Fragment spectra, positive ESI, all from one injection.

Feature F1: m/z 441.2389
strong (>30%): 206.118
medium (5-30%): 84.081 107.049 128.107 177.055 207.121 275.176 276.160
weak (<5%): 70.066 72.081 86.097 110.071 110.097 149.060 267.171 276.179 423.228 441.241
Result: C25H33N2O5+ fits the precursor and fragments; [M+H]+ of C25H32N2O5. Structure not assigned. Retention time: 181 s.
Assigned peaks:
441.241: precursor
423.228: C25H31N2O4+ loss of H2O
276.160: C16H22NO3+ loss of C9H11NO2
275.176: C16H23N2O2+ loss of C9H10O3
206.118: C12H16NO2+
177.055: C10H9O3+
149.060: C9H9O2+
128.107: C7H14NO+
107.049: C7H7O+
84.081: C5H10N+
72.081: C4H10N+
70.066: C4H8N+

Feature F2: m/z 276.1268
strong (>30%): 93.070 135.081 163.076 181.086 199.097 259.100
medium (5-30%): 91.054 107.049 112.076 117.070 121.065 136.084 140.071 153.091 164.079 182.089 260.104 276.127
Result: Composition C12H22NO4S+; not identified further. (p = 0.99). Retention time: 139 s.
Assigned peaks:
276.127: precursor
259.100: C12H19O4S+ loss of NH3
199.097: C10H15O4+ loss of C2H7NS
181.086: C10H13O3+ loss of C2H9NOS
163.076: C10H11O2+ loss of C2H11NO2S
153.091: C9H13O2+ loss of C3H9NO2S
135.081: C9H11O+ loss of C3H11NO3S
121.065: C8H9O+ loss of C4H13NO3S
117.070: C9H9+ loss of C3H13NO4S
107.049: C7H7O+ loss of C5H15NO3S
93.070: C7H9+ loss of C5H13NO4S
91.054: C7H7+ loss of C5H15NO4S

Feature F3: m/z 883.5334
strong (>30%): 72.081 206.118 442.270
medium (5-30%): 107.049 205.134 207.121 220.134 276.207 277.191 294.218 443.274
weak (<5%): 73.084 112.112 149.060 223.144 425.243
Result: Composition C50H71N6O8+; not identified further. (p = 0.91). Retention time: 150 s.
Assigned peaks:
442.270: C25H36N3O4+
294.218: C16H28N3O2+
277.191: C16H25N2O2+
276.207: C16H26N3O+
223.144: C12H19N2O2+
220.134: C13H18NO2+
206.118: C12H16NO2+
205.134: C12H17N2O+
112.112: C7H14N+
107.049: C7H7O+
72.081: C4H10N+

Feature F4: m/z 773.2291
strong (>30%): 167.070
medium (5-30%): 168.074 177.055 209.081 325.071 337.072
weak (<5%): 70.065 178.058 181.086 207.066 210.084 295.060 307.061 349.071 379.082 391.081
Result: Composition C37H41O18+; not identified further. Class: Flavonoids. (p = 1.00). Retention time: 166 s.
Assigned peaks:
391.081: C22H15O7+
337.072: C19H13O6+
325.071: C18H13O6+
209.081: C11H13O4+
177.055: C10H9O3+
167.070: C9H11O3+

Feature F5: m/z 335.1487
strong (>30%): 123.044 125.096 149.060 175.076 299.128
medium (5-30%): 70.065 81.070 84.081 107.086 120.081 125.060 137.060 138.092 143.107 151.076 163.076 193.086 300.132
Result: C18H23O6+; most likely C18H22O6 as [M+H]+. No structure assigned. (p = 0.91). Retention time: 142 s.
Assigned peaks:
299.128: C18H19O4+ loss of 2 H2O
193.086: C11H13O3+ loss of C7H10O3
175.076: C11H11O2+ loss of C7H12O4
163.076: C10H11O2+ loss of C8H12O4
151.076: C9H11O2+ loss of C9H12O4
149.060: C9H9O2+ loss of C9H14O4
143.107: C8H15O2+ loss of C10H8O4
137.060: C8H9O2+ loss of C10H14O4
125.096: C8H13O+
125.060: C7H9O2+
123.044: C7H7O2+
107.086: C8H11+
81.070: C6H9+

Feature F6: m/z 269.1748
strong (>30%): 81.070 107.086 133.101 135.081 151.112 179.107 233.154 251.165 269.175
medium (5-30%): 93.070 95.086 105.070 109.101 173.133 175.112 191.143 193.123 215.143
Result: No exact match. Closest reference: Dihydroartemisinin, CC1CCC2C(C)C(O)OC3OC4(C)CCC1C32OO4 ([M+H-H2O]+ 267.1591), shifted by +2.0157 (+H2). That gives C15H25O4+. The scaffold is a hypothesis. Retention time: 134 s.
Assigned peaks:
269.175: precursor
251.165: C15H23O3+ loss of H2O
233.154: C15H21O2+ loss of 2 H2O
215.143: C15H19O+ loss of 3 H2O
193.123: C12H17O2+ loss of C3H8O2
191.143: C13H19O+ loss of C2H6O3
175.112: C12H15O+ loss of C3H10O3
173.133: C13H17+ loss of C2H8O4
151.112: C10H15O+ loss of C5H10O3
135.081: C9H11O+ loss of C6H14O3
133.101: C10H13+ loss of C5H12O4
109.101: C8H13+ loss of C7H12O4
107.086: C8H11+ loss of C7H14O4
105.070: C8H9+ loss of C7H16O4
95.086: C7H11+ loss of C8H14O4
93.070: C7H9+ loss of C8H16O4
81.070: C6H9+ loss of C9H16O4

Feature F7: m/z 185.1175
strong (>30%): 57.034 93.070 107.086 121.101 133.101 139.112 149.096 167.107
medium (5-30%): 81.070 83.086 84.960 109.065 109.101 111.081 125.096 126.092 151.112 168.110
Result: Composition C10H17O3+; not identified further. (p = 0.99). Retention time: 163 s.
Assigned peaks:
167.107: C10H15O2+ loss of H2O
149.096: C10H13O+ loss of 2 H2O
139.112: C9H15O+ loss of CH2O2
125.096: C8H13O+ loss of C2H4O2
111.081: C7H11O+ loss of C3H6O2
109.101: C8H13+ loss of C2H4O3
109.065: C7H9O+ loss of C3H8O2
107.086: C8H11+ loss of C2H6O3
93.070: C7H9+ loss of C3H8O3
83.086: C6H11+ loss of C4H6O3
81.070: C6H9+ loss of C4H8O3
57.034: C3H5O+ loss of C7H12O2

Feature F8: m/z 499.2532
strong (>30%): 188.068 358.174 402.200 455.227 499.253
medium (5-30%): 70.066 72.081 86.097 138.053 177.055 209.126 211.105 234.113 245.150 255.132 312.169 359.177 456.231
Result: C24H36N4NaO6+; most likely C24H36N4O6 as [M+Na]+. No structure assigned. (p = 0.99). Retention time: 163 s.
Assigned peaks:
499.253: precursor
455.227: C22H32N4NaO5+ loss of C2H4O
402.200: C19H29N3NaO5+ loss of C5H7NO
358.174: C17H25N3NaO4+ loss of C7H11NO2
312.169: C16H23N3NaO2+ loss of C8H13NO4
255.132: C10H20N2NaO4+
245.150: C11H21N2O4+
234.113: C13H16NO3+
211.105: C8H16N2NaO3+
209.126: C9H18N2NaO2+
188.068: C9H11NNaO2+
177.055: C10H9O3+
138.053: C5H9NNaO2+
86.097: C5H12N+
72.081: C4H10N+
70.066: C4H8N+
Candidates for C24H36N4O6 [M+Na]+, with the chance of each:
0.09 CCC(C)C(NC(=O)C(N)C(C)O)C(=O)NC(Cc1ccccc1)C(=O)N1CCCC1C(=O)O (in silico)
0.05 CC(C)CC(NC(=O)C(N)C(C)O)C(=O)NC(Cc1ccccc1)C(=O)N1CCCC1C(=O)O (in silico)
0.86 not listed

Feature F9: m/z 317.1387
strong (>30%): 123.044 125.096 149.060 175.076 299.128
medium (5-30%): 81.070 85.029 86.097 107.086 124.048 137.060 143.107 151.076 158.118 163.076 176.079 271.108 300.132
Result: Composition C18H21O5+; not identified further. (p = 0.92). Retention time: 142 s.
Assigned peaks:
299.128: C18H19O4+ loss of H2O
175.076: C11H11O2+ loss of C7H10O3
163.076: C10H11O2+ loss of C8H10O3
151.076: C9H11O2+ loss of C9H10O3
149.060: C9H9O2+ loss of C9H12O3
143.107: C8H15O2+ loss of C10H6O3
137.060: C8H9O2+ loss of C10H12O3
125.096: C8H13O+ loss of C10H8O4
123.044: C7H7O2+ loss of C11H14O3
107.086: C8H11+
85.029: C4H5O2+
81.070: C6H9+

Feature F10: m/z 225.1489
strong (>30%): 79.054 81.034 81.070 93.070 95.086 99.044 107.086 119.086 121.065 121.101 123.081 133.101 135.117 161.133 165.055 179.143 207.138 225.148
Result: Composition C13H21O3+; not identified further. (p = 0.99). Retention time: 171 s.
Assigned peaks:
225.148: precursor
207.138: C13H19O2+ loss of H2O
179.143: C12H19O+ loss of CH2O2
161.133: C12H17+ loss of CH2O2 + H2O
135.117: C10H15+ loss of C3H6O3
133.101: C10H13+ loss of C3H8O3
123.081: C8H11O+ loss of C5H10O2
121.065: C8H9O+ loss of C5H12O2
119.086: C9H11+ loss of C4H10O3
107.086: C8H11+ loss of C5H10O3
99.044: C5H7O2+ loss of C8H14O
95.086: C7H11+ loss of C6H10O3
93.070: C7H9+ loss of C6H12O3
81.070: C6H9+ loss of C7H12O3
81.034: C5H5O+ loss of C8H16O2
79.054: C6H7+ loss of C7H14O3

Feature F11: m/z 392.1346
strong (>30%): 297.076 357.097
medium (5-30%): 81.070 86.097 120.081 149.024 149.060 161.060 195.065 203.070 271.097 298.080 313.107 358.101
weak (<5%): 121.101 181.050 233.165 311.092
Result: C19H22NO8+; most likely C19H18O8 as [M+NH4]+. No structure assigned. (p = 0.94). Retention time: 180 s.
Assigned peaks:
357.097: C19H17O7+ loss of H2O + NH3
313.107: C18H17O5+ loss of CH5NO3
311.092: C18H15O5+ loss of CH7NO3
297.076: C17H13O5+ loss of C2H9NO3
271.097: C16H15O4+ loss of C3H7NO4
203.070: C12H11O3+ loss of C7H11NO5
195.065: C10H11O4+ loss of C9H11NO4
181.050: C9H9O4+
161.060: C10H9O2+
149.060: C9H9O2+
149.024: C8H5O3+
81.070: C6H9+

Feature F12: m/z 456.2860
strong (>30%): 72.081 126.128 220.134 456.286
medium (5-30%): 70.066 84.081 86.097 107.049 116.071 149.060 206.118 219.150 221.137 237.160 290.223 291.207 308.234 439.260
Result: Composition C26H38N3O4+; not identified further. Class: Phenols. (p = 0.97). Retention time: 155 s.
Assigned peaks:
456.286: precursor
439.260: C26H35N2O4+ loss of NH3
308.234: C17H30N3O2+ loss of C9H8O2
291.207: C17H27N2O2+ loss of C9H11NO2
290.223: C17H28N3O+ loss of C9H10O3
237.160: C13H21N2O2+
220.134: C13H18NO2+
219.150: C13H19N2O+
206.118: C12H16NO2+
149.060: C9H9O2+
126.128: C8H16N+
116.071: C5H10NO2+
107.049: C7H7O+
86.097: C5H12N+
84.081: C5H10N+
72.081: C4H10N+
70.066: C4H8N+

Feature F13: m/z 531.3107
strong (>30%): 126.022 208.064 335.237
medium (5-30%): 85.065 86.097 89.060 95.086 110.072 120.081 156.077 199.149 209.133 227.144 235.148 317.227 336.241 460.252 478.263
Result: Best ion formula, uncertain: C26H47N2O7S+. Class: Steroids and steroid derivatives. (p = 0.67). Retention time: 183 s.
Assigned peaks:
478.263: C26H40NO5S+ loss of 2 H2O + NH3
460.252: C26H38NO4S+ loss of H9NO3
227.144: C16H19O+
208.064: C7H14NO4S+
199.149: C15H19+
126.022: C2H8NO3S+
120.081: C8H10N+
95.086: C7H11+
86.097: C5H12N+
85.065: C5H9O+
Candidates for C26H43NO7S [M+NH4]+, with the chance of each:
0.14 CC(CCC(=O)NCCS(=O)(=O)O)C1CCC2C3C(=O)C(O)C4CC(O)CCC4(C)C3CCC12C (in silico)
0.86 not listed

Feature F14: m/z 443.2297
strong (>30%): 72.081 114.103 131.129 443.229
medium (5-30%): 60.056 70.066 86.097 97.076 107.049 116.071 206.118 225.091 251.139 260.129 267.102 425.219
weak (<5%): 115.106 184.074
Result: C23H31N4O5+; most likely C23H30N4O5 as [M+H]+. No structure assigned. (p = 0.98). Retention time: 165 s.
Assigned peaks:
443.229: precursor
425.219: C23H29N4O4+ loss of H2O
267.102: C17H15O3+ loss of C6H16N4O2
260.129: C15H18NO3+ loss of C8H13N3O2
251.139: C13H19N2O3+ loss of C10H12N2O2
225.091: C15H13O2+
206.118: C12H16NO2+
131.129: C5H15N4+
116.071: C5H10NO2+
114.103: C5H12N3+
107.049: C7H7O+
97.076: C5H9N2+
86.097: C5H12N+
72.081: C4H10N+
70.066: C4H8N+

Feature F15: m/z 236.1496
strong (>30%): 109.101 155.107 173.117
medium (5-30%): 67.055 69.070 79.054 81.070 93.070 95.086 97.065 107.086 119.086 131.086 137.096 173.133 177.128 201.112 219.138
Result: C10H22NO5+; most likely C10H18O5 as [M+NH4]+. No structure assigned. (p = 0.94). Retention time: 162 s.
Assigned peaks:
201.112: C10H17O4+ loss of H2O + NH3
173.117: C9H17O3+ loss of CH5NO2
155.107: C9H15O2+ loss of CH7NO3
137.096: C9H13O+ loss of CH9NO4
119.086: C9H11+ loss of CH11NO5
109.101: C8H13+ loss of C2H9NO5
107.086: C8H11+ loss of C2H11NO5
97.065: C6H9O+ loss of C4H13NO4
95.086: C7H11+ loss of C3H11NO5
93.070: C7H9+ loss of C3H13NO5
81.070: C6H9+ loss of C4H13NO5
79.054: C6H7+ loss of C4H15NO5
69.070: C5H9+ loss of C5H13NO5
67.055: C5H7+ loss of C5H15NO5
Candidates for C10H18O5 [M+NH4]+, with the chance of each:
0.32 2-Hydroxydecanedioic acid, O=C(O)CCCCCCCC(O)C(=O)O
0.68 not listed

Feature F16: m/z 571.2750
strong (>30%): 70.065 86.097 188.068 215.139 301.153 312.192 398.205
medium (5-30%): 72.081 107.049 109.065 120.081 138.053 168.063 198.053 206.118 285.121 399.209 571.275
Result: C27H40N4NaO8+; most likely C27H40N4O8 as [M+Na]+. No structure assigned. Class: Carboxylic acids and derivatives. Another ion of the same compound would help confirm this. (p = 0.90). Retention time: 168 s.
Assigned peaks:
571.275: precursor
398.205: C20H29N3NaO4+ loss of C7H11NO4
312.192: C15H26N3O4+
301.153: C15H22N2NaO3+
285.121: C14H18N2NaO3+
215.139: C10H19N2O3+
206.118: C12H16NO2+
198.053: C10H9NNaO2+
188.068: C9H11NNaO2+
168.063: C6H11NNaO3+
138.053: C5H9NNaO2+
120.081: C8H10N+
109.065: C7H9O+
107.049: C7H7O+
86.097: C5H12N+
72.081: C4H10N+
70.065: C4H8N+

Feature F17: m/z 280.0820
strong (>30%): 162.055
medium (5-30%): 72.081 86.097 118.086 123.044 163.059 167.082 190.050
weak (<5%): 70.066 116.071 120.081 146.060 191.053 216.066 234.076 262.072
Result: C13H14NO6+; most likely C13H13NO6 as [M+H]+. No structure assigned. (p = 0.97). Retention time: 151 s.
Assigned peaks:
190.050: C10H8NO3+ loss of C3H6O3
162.055: C9H8NO2+ loss of C4H6O4
123.044: C7H7O2+ loss of C6H7NO4
120.081: C8H10N+ loss of C5H4O6

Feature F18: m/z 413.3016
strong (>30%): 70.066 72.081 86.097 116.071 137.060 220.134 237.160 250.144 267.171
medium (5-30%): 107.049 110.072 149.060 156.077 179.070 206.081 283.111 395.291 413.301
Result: Best ion formula, uncertain: C22H41N2O5+. (p = 0.53). Retention time: 172 s.
Assigned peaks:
413.301: precursor
395.291: C22H39N2O4+ loss of H2O
267.171: C14H23N2O3+ loss of C8H18O2
237.160: C13H21N2O2+ loss of C9H20O3
220.134: C13H18NO2+ loss of C9H23NO3
206.081: C11H12NO3+
179.070: C10H11O3+
149.060: C9H9O2+
137.060: C8H9O2+
116.071: C5H10NO2+
107.049: C7H7O+
86.097: C5H12N+
72.081: C4H10N+
70.066: C4H8N+

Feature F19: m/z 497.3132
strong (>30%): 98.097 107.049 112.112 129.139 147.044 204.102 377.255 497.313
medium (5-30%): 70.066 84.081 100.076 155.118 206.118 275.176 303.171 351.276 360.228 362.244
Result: C28H41N4O4+; most likely C28H40N4O4 as [M+H]+. No structure assigned. (p = 0.92). Retention time: 125 s.
Assigned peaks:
497.313: precursor
377.255: C20H33N4O3+ loss of C8H8O
362.244: C20H32N3O3+ loss of C8H9NO
360.228: C20H30N3O3+ loss of C8H11NO
351.276: C19H35N4O2+ loss of C9H6O2
303.171: C17H23N2O3+ loss of C11H18N2O
275.176: C16H23N2O2+
206.118: C12H16NO2+
204.102: C12H14NO2+
155.118: C8H15N2O+
147.044: C9H7O2+
129.139: C7H17N2+
112.112: C7H14N+
107.049: C7H7O+
100.076: C5H10NO+
98.097: C6H12N+
84.081: C5H10N+
70.066: C4H8N+
Candidates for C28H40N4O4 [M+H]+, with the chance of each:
0.20 O=C1CC(c2ccc(O)cc2)NCCCNCCCCN(C(=O)CCc2ccc(O)cc2)CCCN1 (in silico)
0.80 not listed

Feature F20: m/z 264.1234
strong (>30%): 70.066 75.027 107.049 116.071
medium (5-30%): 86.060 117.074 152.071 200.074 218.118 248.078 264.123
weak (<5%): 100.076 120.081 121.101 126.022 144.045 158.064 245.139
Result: C14H18NO4+; most likely C14H17NO4 as [M+H]+. No structure assigned. Class: Carboxylic acids and derivatives. (p = 0.96). Retention time: 157 s.
Assigned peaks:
264.123: precursor
218.118: C13H16NO2+ loss of CH2O2
152.071: C8H10NO2+ loss of C6H8O2
116.071: C5H10NO2+ loss of C9H8O2
107.049: C7H7O+ loss of C7H11NO3
86.060: C4H8NO+ loss of C10H10O3
70.066: C4H8N+ loss of C10H10O4
Candidates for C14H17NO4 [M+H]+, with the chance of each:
0.19 O=C(O)C1CCCN1C(=O)CCc1ccc(O)cc1 (in silico)
0.81 not listed

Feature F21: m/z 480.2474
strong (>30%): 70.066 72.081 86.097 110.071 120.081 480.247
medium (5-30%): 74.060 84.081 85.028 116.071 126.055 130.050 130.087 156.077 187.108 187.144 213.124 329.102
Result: C25H35N3NaO5+; most likely C25H35N3O5 as [M+Na]+. No structure assigned. Class: Phenols. Another ion of the same compound would help confirm this. (p = 0.92). Retention time: 143 s.
Assigned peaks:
480.247: precursor
213.124: C10H17N2O3+
187.144: C9H19N2O2+
187.108: C8H15N2O3+
156.077: C6H10N3O2+
130.087: C6H12NO2+
130.050: C5H8NO3+
126.055: C6H8NO2+
120.081: C8H10N+
116.071: C5H10NO2+
110.071: C5H8N3+
86.097: C5H12N+
85.028: C4H5O2+
84.081: C5H10N+
74.060: C3H8NO+
72.081: C4H10N+
70.066: C4H8N+

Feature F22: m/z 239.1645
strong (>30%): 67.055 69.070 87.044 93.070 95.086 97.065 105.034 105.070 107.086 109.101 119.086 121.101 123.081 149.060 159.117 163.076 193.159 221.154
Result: Composition C14H23O3+; not identified further. (p = 1.00). Retention time: 180 s.
Assigned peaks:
221.154: C14H21O2+ loss of H2O
193.159: C13H21O+ loss of CH2O2
159.117: C12H15+ loss of C2H8O3
123.081: C8H11O+ loss of C6H12O2
119.086: C9H11+ loss of C5H12O3
109.101: C8H13+ loss of C6H10O3
107.086: C8H11+ loss of C6H12O3
105.070: C8H9+ loss of C6H14O3
105.034: C7H5O+ loss of C7H18O2
97.065: C6H9O+ loss of C8H14O2
95.086: C7H11+ loss of C7H12O3
93.070: C7H9+ loss of C7H14O3
87.044: C4H7O2+ loss of C10H16O
69.070: C5H9+ loss of C9H14O3
67.055: C5H7+ loss of C9H16O3

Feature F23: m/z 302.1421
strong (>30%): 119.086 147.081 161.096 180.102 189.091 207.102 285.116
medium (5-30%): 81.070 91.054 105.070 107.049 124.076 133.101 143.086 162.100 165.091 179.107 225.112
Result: Composition C14H24NO4S+; not identified further. (p = 0.98). Retention time: 163 s.
Assigned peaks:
285.116: C14H21O4S+ loss of NH3
225.112: C12H17O4+ loss of C2H7NS
207.102: C12H15O3+ loss of C2H9NOS
189.091: C12H13O2+ loss of C2H11NO2S
180.102: C10H14NO2+ loss of C4H10O2S
179.107: C11H15O2+ loss of C3H9NO2S
165.091: C10H13O2+ loss of C4H11NO2S
161.096: C11H13O+ loss of C3H11NO3S
147.081: C10H11O+ loss of C4H13NO3S
143.086: C11H11+ loss of C3H13NO4S
133.101: C10H13+ loss of C4H11NO4S
119.086: C9H11+ loss of C5H13NO4S
107.049: C7H7O+ loss of C7H17NO3S
105.070: C8H9+ loss of C6H15NO4S
91.054: C7H7+
81.070: C6H9+

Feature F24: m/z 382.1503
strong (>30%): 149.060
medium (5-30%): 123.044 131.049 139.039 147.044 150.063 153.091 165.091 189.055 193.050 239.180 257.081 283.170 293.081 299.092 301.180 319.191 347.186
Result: C18H24NO8+; most likely C18H20O8 as [M+NH4]+. No structure assigned. (p = 0.94). Retention time: 148 s.
Assigned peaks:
299.092: C17H15O5+ loss of CH9NO3
293.081: C18H13O4+ loss of H11NO4
257.081: C15H13O4+ loss of C3H11NO4
193.050: C10H9O4+ loss of C8H15NO4
189.055: C11H9O3+ loss of C7H15NO5
165.091: C10H13O2+
153.091: C9H13O2+
149.060: C9H9O2+
147.044: C9H7O2+
139.039: C7H7O3+
131.049: C9H7O+
123.044: C7H7O2+

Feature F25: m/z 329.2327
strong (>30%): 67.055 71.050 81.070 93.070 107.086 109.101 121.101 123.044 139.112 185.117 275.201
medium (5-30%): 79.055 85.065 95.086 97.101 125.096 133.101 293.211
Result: Level 3: related to FA 18:2;O, with +O2 (+31.9898 Da). So [M+H]+ of C18H32O5. The link is tentative. Retention time: 178 s.
Assigned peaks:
293.211: C18H29O3+ loss of 2 H2O
275.201: C18H27O2+ loss of 3 H2O
185.117: C10H17O3+ loss of C8H16O2
139.112: C9H15O+ loss of C9H18O4
133.101: C10H13+ loss of C8H20O5
125.096: C8H13O+
123.044: C7H7O2+
109.101: C8H13+
107.086: C8H11+
97.101: C7H13+
95.086: C7H11+
93.070: C7H9+
85.065: C5H9O+
81.070: C6H9+
79.055: C6H7+
71.050: C4H7O+
67.055: C5H7+

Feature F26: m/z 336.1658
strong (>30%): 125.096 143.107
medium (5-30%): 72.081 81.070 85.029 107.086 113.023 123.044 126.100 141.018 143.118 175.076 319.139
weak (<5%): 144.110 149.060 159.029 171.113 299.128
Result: C14H26NO8+; most likely C14H22O8 as [M+NH4]+. No structure assigned. (p = 0.94). Retention time: 140 s.
Assigned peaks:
319.139: C14H23O8+ loss of NH3
175.076: C11H11O2+ loss of C3H15NO6
159.029: C6H7O5+ loss of C8H19NO3
149.060: C9H9O2+ loss of C5H17NO6
143.107: C8H15O2+ loss of C6H11NO6
141.018: C6H5O4+ loss of C8H21NO4
125.096: C8H13O+
123.044: C7H7O2+
113.023: C5H5O3+
107.086: C8H11+
85.029: C4H5O2+
81.070: C6H9+

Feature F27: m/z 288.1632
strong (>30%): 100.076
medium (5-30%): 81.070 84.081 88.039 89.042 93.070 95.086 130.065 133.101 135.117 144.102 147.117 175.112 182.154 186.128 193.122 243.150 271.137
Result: The ion is best explained as C14H26NO3S+. Retention time: 168 s.
Assigned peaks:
271.137: C14H23O3S+ loss of NH3
193.122: C12H17O2+ loss of C2H9NOS
186.128: C13H16N+ loss of CH10O3S
182.154: C11H20NO+ loss of C3H6O2S
175.112: C12H15O+ loss of C2H11NO2S
147.117: C11H15+ loss of C3H11NO3S
144.102: C7H14NO2+ loss of C7H12OS
135.117: C10H15+ loss of C4H11NO3S
133.101: C10H13+ loss of C4H13NO3S
130.065: C9H8N+ loss of C5H18O3S
100.076: C5H10NO+ loss of C9H16O2S
95.086: C7H11+ loss of C7H15NO3S
93.070: C7H9+ loss of C7H17NO3S
88.039: C3H6NO2+
84.081: C5H10N+
81.070: C6H9+

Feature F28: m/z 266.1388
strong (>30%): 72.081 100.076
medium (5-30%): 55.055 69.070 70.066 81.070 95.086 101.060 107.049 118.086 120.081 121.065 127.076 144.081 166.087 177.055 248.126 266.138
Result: Composition C14H20NO4+; not identified further. Class: Carboxylic acids and derivatives. (p = 0.99). Retention time: 153 s.
Assigned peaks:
266.138: precursor
177.055: C10H9O3+ loss of C4H11NO
166.087: C9H12NO2+ loss of C5H8O2
144.081: C10H10N+ loss of C4H10O4
127.076: C7H11O2+ loss of C7H9NO2
121.065: C8H9O+ loss of C6H11NO3
120.081: C8H10N+ loss of C6H10O4
118.086: C5H12NO2+ loss of C9H8O2
107.049: C7H7O+ loss of C7H13NO3
101.060: C5H9O2+ loss of C9H11NO2
100.076: C5H10NO+ loss of C9H10O3
95.086: C7H11+ loss of C7H9NO4
81.070: C6H9+ loss of C8H11NO4
72.081: C4H10N+ loss of C10H10O4
70.066: C4H8N+ loss of C10H12O4
69.070: C5H9+ loss of C9H11NO4
55.055: C4H7+

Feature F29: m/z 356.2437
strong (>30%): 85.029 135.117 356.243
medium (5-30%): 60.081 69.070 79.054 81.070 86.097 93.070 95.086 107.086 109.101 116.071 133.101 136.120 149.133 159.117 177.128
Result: Level 3: CAR 12:2;O | C19H33NO5 | [M+H]+. Retention time: 170 s.
Assigned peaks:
356.243: precursor
177.128: C12H17O+ loss of C7H17NO4
159.117: C12H15+ loss of C7H19NO5
149.133: C11H17+
135.117: C10H15+
133.101: C10H13+
116.071: C5H10NO2+
109.101: C8H13+
107.086: C8H11+
95.086: C7H11+
93.070: C7H9+
86.097: C5H12N+
85.029: C4H5O2+
81.070: C6H9+
79.054: C6H7+
69.070: C5H9+
60.081: C3H10N+

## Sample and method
Organism or sample type: Mus musculus
Instrument: Q Exactive
Run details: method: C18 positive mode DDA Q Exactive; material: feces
Data set: Maternal Infant Mouse Antibiotics
Keywords: antibiotics, milk
